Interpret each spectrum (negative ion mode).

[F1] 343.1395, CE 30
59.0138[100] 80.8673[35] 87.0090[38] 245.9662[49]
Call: Peaks explained: 87.0090 C3H3O3-, 59.0138 C2H3O2-. The ion is C16H23O8-. Retention 1606 s.

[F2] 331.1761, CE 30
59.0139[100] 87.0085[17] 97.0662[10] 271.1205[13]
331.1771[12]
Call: Assigned ions: 97.0662 C6H9O-, 87.0085 C3H3O3-, 59.0139 C2H3O2-. The ion is C16H27O7-. Retention 1604 s.

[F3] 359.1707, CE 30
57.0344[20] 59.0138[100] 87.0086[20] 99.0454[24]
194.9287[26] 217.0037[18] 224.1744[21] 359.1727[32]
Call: Fragments: 99.0454 C5H7O2-, 87.0086 C3H3O3-, 59.0138 C2H3O2-, 57.0344 C3H5O-. The ion is C17H27O8-. Retention 1606 s.

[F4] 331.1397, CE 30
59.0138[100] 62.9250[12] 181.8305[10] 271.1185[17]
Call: Assigned ions: 271.1185 C13H19O6-, 59.0138 C2H3O2-. The ion is C15H23O8-. Retention 1605 s.

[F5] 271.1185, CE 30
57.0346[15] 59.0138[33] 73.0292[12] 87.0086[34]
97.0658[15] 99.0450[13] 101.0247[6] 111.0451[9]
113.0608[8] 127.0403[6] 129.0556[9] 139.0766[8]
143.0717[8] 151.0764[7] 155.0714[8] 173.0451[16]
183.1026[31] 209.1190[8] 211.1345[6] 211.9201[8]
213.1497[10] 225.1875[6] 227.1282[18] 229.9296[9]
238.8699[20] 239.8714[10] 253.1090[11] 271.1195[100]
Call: Assigned ions: 227.1282 C12H19O4-, 183.1026 C10H15O3-, 173.0451 C7H9O5-, 97.0658 C6H9O-, 87.0086 C3H3O3-, 59.0138 C2H3O2-. The ion is C13H19O6-. Retention 1606 s.

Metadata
Source: Caenorhabditis elegans
Mass spectrometer: Thermo Orbitrap ID-X Tribrid
Study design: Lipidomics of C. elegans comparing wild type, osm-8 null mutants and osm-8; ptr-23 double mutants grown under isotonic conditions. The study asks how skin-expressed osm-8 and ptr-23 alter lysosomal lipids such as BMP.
Method: negative mode lipidomics, C18
Time: day 1 adult
Medium: NGM plates with OP50, 51 mM NaCl
Genotype: osm-8(dr170) mutant
Material: whole worms (day 1 adults)
Study: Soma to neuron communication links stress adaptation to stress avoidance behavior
